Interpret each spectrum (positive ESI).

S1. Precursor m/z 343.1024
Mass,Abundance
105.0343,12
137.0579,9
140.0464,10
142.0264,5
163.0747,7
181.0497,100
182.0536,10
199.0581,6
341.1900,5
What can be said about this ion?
Fragments: 199.0581 C9H11O5+, 181.0497 C9H9O4+, 163.0747 C10H11O2+, 137.0579 C8H9O2+, 105.0343 C7H5O+. Ion formula C15H19O9+; adduct and structure open. (p = 0.95). Elutes at 8.7 min.

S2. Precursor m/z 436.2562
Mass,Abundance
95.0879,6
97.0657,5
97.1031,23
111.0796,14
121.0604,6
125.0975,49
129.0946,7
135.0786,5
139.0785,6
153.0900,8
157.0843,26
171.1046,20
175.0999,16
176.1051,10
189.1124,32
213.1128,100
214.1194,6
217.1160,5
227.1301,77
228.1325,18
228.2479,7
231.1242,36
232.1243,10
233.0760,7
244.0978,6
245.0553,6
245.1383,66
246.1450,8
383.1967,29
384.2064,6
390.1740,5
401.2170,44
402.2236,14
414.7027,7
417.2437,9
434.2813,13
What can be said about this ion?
Fragment formulas: 401.2170 C20H33O8+, 245.1383 C12H21O5+, 231.1242 C11H19O5+, 213.1128 C11H17O4+, 189.1124 C9H17O4+, 125.0975 C8H13O+. Ion formula C20H38NO9+; adduct and structure open. (p = 0.99). Elutes at 9.6 min.

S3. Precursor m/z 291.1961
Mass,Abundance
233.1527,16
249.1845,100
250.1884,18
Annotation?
Assigned ions: 249.1845 C16H25O2+, 233.1527 C15H21O2+. Ion formula C18H27O3+; adduct and structure open. (p = 1.00). Elutes at 11.0 min.
Structure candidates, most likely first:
  COC(=O)CC(O)c1cc(C(C)(C)C)c(O)c(C(C)(C)C)c1 as [M+H-H2O]+ (0.08)
  1-(3,5-ditert-butyl-4-hydroxyphenyl)butane-1,3-dione, CC(=O)CC(=O)c1cc(C(C)(C)C)c(O)c(C(C)(C)C)c1 as [M+H]+ (0.05)
  other (0.87)

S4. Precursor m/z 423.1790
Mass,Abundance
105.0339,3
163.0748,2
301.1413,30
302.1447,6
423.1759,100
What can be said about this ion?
Ion C23H28NaO6+, likely [M+Na]+ of C23H28O6; structure open. Likely class: Benzene and substituted derivatives. (p = 0.92). Elutes at 11.4 min.
Structure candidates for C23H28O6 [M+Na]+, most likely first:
  2-[2-(2-benzoyloxypropoxy)propoxy]propyl benzoate, CC(COC(=O)c1ccccc1)OCC(C)OCC(C)OC(=O)c1ccccc1 (0.28)
  [1-benzoyloxy-1-hydroxy-2-(1-hydroxypropyl)hexyl] benzoate, CCCCC(C(O)CC)C(O)(OC(=O)c1ccccc1)OC(=O)c1ccccc1 (0.05)
  (1-benzoyloxy-4-ethyl-3,5-dihydroxyheptyl) benzoate, CCC(O)C(CC)C(O)CC(OC(=O)c1ccccc1)OC(=O)c1ccccc1 (0.05)
  3-[3-(3-benzoyloxypropoxy)propoxy]propyl benzoate, O=C(OCCCOCCCOCCCOC(=O)c1ccccc1)c1ccccc1 (0.05)
  (1-benzoyloxy-3,5-dihydroxy-2,4-dimethylheptyl) benzoate, CCC(O)C(C)C(O)C(C)C(OC(=O)c1ccccc1)OC(=O)c1ccccc1 (0.04)
  other (0.53)

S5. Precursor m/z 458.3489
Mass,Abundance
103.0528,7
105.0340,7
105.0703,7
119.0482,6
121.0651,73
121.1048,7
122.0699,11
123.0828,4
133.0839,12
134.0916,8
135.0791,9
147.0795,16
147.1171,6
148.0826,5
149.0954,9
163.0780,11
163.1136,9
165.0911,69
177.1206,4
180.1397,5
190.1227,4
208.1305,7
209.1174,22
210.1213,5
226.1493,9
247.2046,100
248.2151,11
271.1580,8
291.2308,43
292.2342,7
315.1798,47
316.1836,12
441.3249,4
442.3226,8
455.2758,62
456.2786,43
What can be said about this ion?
Main product ions: 315.1798 C16H27O6+, 247.2046 C17H27O+, 165.0911 C10H13O2+, 121.0651 C8H9O+. Ion C25H48NO6+, likely [M+NH4]+ of C25H44O6; structure open. (p = 0.92). Elutes at 11.6 min.
Structure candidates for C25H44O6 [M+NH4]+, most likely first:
  CCCCCCC(C)(C)c1ccc(OCCOCCOCCOCCOCCO)cc1 (0.21)
  CCCCCCCCCc1ccc(OCCOCCOCCOCCOCCO)cc1 (0.11)
  other (0.68)

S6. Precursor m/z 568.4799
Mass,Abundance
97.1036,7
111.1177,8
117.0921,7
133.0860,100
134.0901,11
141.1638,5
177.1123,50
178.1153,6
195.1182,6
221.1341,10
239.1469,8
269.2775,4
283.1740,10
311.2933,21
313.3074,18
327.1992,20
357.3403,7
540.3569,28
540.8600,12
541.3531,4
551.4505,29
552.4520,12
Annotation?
Main product ions: 551.4505 C30H63O8+, 311.2933 C20H39O2+. Ion C30H66NO8+, likely [M+NH4]+ of C30H62O8; structure open. (p = 0.95). Elutes at 13.3 min.
Structure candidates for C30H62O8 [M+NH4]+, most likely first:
  CCCCCCCCCCCCCCCCOCCOCCOCCOCCOCCOCCOCCO (0.48)
  other (0.52)

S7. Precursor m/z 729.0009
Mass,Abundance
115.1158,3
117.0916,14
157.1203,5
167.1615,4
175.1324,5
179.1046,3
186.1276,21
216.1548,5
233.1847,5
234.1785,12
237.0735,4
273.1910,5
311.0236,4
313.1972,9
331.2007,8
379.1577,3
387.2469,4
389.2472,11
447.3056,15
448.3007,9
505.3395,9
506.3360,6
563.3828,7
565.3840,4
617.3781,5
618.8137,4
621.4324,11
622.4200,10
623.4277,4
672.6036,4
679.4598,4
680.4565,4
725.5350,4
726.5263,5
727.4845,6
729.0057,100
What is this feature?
Not annotated. Elutes at 13.9 min.

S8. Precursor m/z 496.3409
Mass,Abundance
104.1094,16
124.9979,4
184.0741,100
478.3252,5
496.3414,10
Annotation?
Ion formula C24H51NO7P+; adduct and structure open. Likely class: Glycerophospholipids. (p = 0.98). Elutes at 14.4 min.

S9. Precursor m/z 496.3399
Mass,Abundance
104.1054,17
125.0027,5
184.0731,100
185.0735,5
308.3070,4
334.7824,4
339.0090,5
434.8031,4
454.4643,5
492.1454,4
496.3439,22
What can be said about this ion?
Peaks explained: 184.0731 C5H15NO4P+, 104.1054 C5H14NO+. Ion formula C24H51NO7P+; adduct and structure open. Likely class: Glycerophospholipids. (p = 0.97). Elutes at 14.4 min.

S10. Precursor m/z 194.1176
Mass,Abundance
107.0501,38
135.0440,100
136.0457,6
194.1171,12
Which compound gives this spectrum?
Peaks explained: 135.0440 C8H7O2+, 107.0501 C7H7O+. Ion formula C11H16NO2+; adduct and structure open. (p = 0.99). Elutes at 17.9 min.

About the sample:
Species named by the depositors: Colostethus panamansis
Instrument: maXis
Run details: medium: R2A broth; extract: ethyl acetate; setting: ventral skin
Project: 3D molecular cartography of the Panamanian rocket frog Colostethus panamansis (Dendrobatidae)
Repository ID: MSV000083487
